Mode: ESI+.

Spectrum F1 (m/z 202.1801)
84.045 -- 2 (C4H6NO+), 90.056 -- 30 (C3H8NO2+), 98.060 -- 2, 105.070 -- 2,
131.073 -- 1, 142.159 -- 49 (C9H20N+ loss of C2H4O2), 146.096 -- 3, 174.091 -- 2,
174.185 -- 2, 202.180 -- 100 (C11H24NO2+ (precursor))
-> C11H24NO2+; most likely C11H23NO2 as [M+H]+. No structure assigned. It comes off at 489 s.
Candidates for C11H23NO2 [M+H]+, with the chance of each: 0.17 CCCCCC(CC)NC(C)C(=O)O; 0.05 3-(octylamino)propanoic acid, CCCCCCCCNCCC(=O)O; 0.03 CCCCCC(CC)NCCC(=O)O (in silico); 0.75 not listed

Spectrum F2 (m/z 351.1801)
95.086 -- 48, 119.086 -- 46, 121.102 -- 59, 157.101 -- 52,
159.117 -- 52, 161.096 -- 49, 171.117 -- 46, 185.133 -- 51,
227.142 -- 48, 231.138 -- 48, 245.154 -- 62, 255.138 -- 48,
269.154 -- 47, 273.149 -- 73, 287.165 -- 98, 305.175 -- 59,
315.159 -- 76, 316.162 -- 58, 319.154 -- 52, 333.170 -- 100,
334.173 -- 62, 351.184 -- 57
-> No confident match or formula. It comes off at 484 s.

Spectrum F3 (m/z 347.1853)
95.086 -- 18 (C7H11+), 119.086 -- 20 (C9H11+), 157.101 -- 24 (C12H13+), 159.117 -- 24 (C12H15+),
171.117 -- 20 (C13H15+), 185.133 -- 18 (C14H17+), 197.133 -- 20 (C15H17+), 199.112 -- 19 (C14H15O+),
227.106 -- 19 (C15H15O2+), 227.143 -- 19 (C16H19O+), 241.122 -- 21, 241.158 -- 20,
255.176 -- 19 (C18H23O+ loss of C2H4O4), 269.154 -- 30 (C18H21O2+ loss of C2H6O3), 283.133 -- 19 (C18H19O3+ loss of C2H8O2), 283.169 -- 51,
287.164 -- 28 (C18H23O3+ loss of C2H4O2), 301.180 -- 50 (C19H25O3+ loss of CH2O2), 311.164 -- 34, 329.138 -- 20,
329.175 -- 86 (C20H25O4+ loss of H2O), 347.185 -- 100 (C20H27O5+ (precursor))
-> Composition C20H27O5+; not identified further. It comes off at 489 s.

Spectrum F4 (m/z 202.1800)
90.056 -- 31 (C3H8NO2+), 142.159 -- 44 (C9H20N+ loss of C2H4O2), 202.180 -- 100 (C11H24NO2+ (precursor))
-> C11H24NO2+; most likely C11H23NO2 as [M+H]+. No structure assigned. It comes off at 483 s.

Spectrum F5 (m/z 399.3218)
116.071 -- 4 (C5H10NO2+), 127.112 -- 100 (C8H15O+), 214.180 -- 6 (C12H24NO2+), 228.159 -- 40 (C12H22NO3+),
273.217 -- 9 (C14H29N2O3+), 339.301 -- 4, 399.322 -- 32 (C22H43N2O4+ (precursor))
-> Tentative composition C22H43N2O4+. It comes off at 489 s.

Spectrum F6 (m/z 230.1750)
95.086 -- 3, 100.040 -- 3, 170.154 -- 100 (C10H20NO+ loss of C2H4O2), 194.154 -- 5 (C12H20NO+ loss of 2 H2O),
195.138 -- 4 (C12H19O2+ loss of H2O + NH3), 202.180 -- 8 (C11H24NO2+ loss of CO), 212.164 -- 86 (C12H22NO2+ loss of H2O), 212.185 -- 4,
213.069 -- 19, 230.176 -- 9 (C12H24NO3+ (precursor))
-> C12H24NO3+; most likely C12H23NO3 as [M+H]+. No structure assigned. It comes off at 486 s.

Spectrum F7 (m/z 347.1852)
93.071 -- 16 (C7H9+), 95.086 -- 18 (C7H11+), 121.101 -- 17 (C9H13+), 133.101 -- 16 (C10H13+),
145.101 -- 20 (C11H13+), 157.101 -- 21 (C12H13+), 159.117 -- 19 (C12H15+), 171.117 -- 19 (C13H15+),
213.128 -- 17 (C15H17O+), 227.143 -- 17 (C16H19O+), 241.122 -- 20 (C16H17O2+), 241.159 -- 19 (C17H21O+),
255.174 -- 17 (C18H23O+ loss of C2H4O4), 269.154 -- 21 (C18H21O2+ loss of C2H6O3), 283.170 -- 50 (C19H23O2+ loss of CH2O2 + H2O), 287.165 -- 20 (C18H23O3+ loss of C2H4O2),
301.144 -- 18 (C18H21O4+ loss of C2H6O), 301.180 -- 46 (C19H25O3+ loss of CH2O2), 311.165 -- 32 (C20H23O3+ loss of 2 H2O), 329.138 -- 22,
329.175 -- 69 (C20H25O4+ loss of H2O), 347.186 -- 100 (C20H27O5+ (precursor))
-> Composition C20H27O5+; not identified further. It comes off at 483 s.

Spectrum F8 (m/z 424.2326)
121.101 -- 19 (C9H13+), 133.101 -- 23 (C10H13+), 183.117 -- 21 (C14H15+), 203.107 -- 21 (C13H15O2+),
283.170 -- 21 (C19H23O2+), 297.186 -- 22 (C20H25O2+), 311.165 -- 25 (C20H23O3+), 315.159 -- 21,
315.195 -- 23, 325.179 -- 24, 329.175 -- 25, 343.191 -- 49 (C21H27O4+ loss of CH7NO3),
347.186 -- 32 (C20H27O5+ loss of C2H7NO2), 353.174 -- 23, 361.163 -- 25, 361.202 -- 45 (C21H29O5+ loss of CH5NO2),
371.185 -- 58, 375.182 -- 23 (C21H27O6+ loss of CH7NO), 389.156 -- 26, 389.196 -- 100 (C22H29O6+ loss of H2O + NH3),
407.158 -- 32, 407.212 -- 52
-> C22H34NO7+; most likely C22H30O7 as [M+NH4]+. No structure assigned. It comes off at 485 s.

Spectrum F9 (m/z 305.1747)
107.086 -- 22 (C8H11+), 109.065 -- 18 (C7H9O+), 119.086 -- 22 (C9H11+), 133.101 -- 21 (C10H13+),
145.101 -- 21 (C11H13+), 157.101 -- 27 (C12H13+), 159.117 -- 30 (C12H15+), 171.117 -- 32 (C13H15+),
175.112 -- 18 (C12H15O+), 185.133 -- 29 (C14H17+), 199.148 -- 28 (C15H19+), 201.128 -- 19 (C14H17O+),
203.107 -- 19 (C13H15O2+), 227.142 -- 28, 241.159 -- 36 (C17H21O+ loss of CH2O2 + H2O), 245.154 -- 43 (C16H21O2+ loss of C2H4O2),
259.134 -- 25 (C16H19O3+ loss of C2H6O), 259.169 -- 57, 269.154 -- 32 (C18H21O2+ loss of 2 H2O), 287.128 -- 23,
287.165 -- 83 (C18H23O3+ loss of H2O), 305.175 -- 100 (C18H25O4+ (precursor))
-> Composition C18H25O4+; not identified further. It comes off at 488 s.

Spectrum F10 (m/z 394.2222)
95.086 -- 16 (C7H11+), 119.086 -- 15 (C9H11+), 133.101 -- 15 (C10H13+), 171.117 -- 17 (C13H15+),
183.116 -- 14, 257.154 -- 16 (C17H21O2+), 271.169 -- 16 (C18H23O2+), 285.149 -- 16 (C18H21O3+),
285.185 -- 24 (C19H25O2+), 295.169 -- 17 (C20H23O2+ loss of CH9NO4), 299.164 -- 20 (C19H23O3+ loss of C2H9NO3), 313.143 -- 15,
313.180 -- 49 (C20H25O3+ loss of CH7NO3), 317.175 -- 19 (C19H25O4+ loss of C2H7NO2), 331.153 -- 25, 331.191 -- 54 (C20H27O4+ loss of CH5NO2),
341.175 -- 47 (C21H25O4+ loss of 2 H2O + NH3), 345.170 -- 15, 359.147 -- 30, 359.186 -- 89 (C21H27O5+ loss of H2O + NH3),
377.157 -- 28, 377.196 -- 100 (C21H29O6+ loss of NH3)
-> C21H32NO6+; most likely C21H28O6 as [M+NH4]+. No structure assigned. It comes off at 485 s.

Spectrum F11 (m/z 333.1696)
107.086 -- 19 (C8H11+), 119.086 -- 20 (C9H11+), 133.101 -- 19 (C10H13+), 145.101 -- 22 (C11H13+),
157.102 -- 24 (C12H13+), 159.117 -- 23 (C12H15+), 171.117 -- 30 (C13H15+), 185.133 -- 22 (C14H17+),
199.148 -- 20, 213.127 -- 20, 227.143 -- 27, 241.160 -- 23 (C17H21O+ loss of C2H4O4),
245.154 -- 24 (C16H21O2+ loss of C3H4O3), 255.137 -- 28, 269.154 -- 54 (C18H21O2+ loss of CH2O2 + H2O), 273.149 -- 26 (C17H21O3+ loss of C2H4O2),
287.164 -- 60 (C18H23O3+ loss of CH2O2), 287.200 -- 18, 297.148 -- 27, 315.159 -- 69 (C19H23O4+ loss of H2O),
315.195 -- 33, 333.169 -- 100 (C19H25O5+ (precursor))
-> Composition C19H25O5+; not identified further. It comes off at 484 s.

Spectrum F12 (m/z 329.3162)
111.117 -- 4, 127.112 -- 27 (C8H15O+), 128.143 -- 47 (C8H18N+), 140.143 -- 18 (C9H18N+),
142.159 -- 40 (C9H20N+), 158.154 -- 17 (C9H20NO+), 170.154 -- 98 (C10H20NO+), 172.169 -- 8 (C10H22NO+),
311.305 -- 21, 329.316 -- 100 (C19H41N2O2+ (precursor))
-> Composition C19H41N2O2+; not identified further. It comes off at 481 s.

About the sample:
Source given for the study: environmental samples
MS platform: Q Exactive
Preparation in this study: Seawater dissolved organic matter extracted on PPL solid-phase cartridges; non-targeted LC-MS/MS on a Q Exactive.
Extract: PPL solid-phase extraction
Setting: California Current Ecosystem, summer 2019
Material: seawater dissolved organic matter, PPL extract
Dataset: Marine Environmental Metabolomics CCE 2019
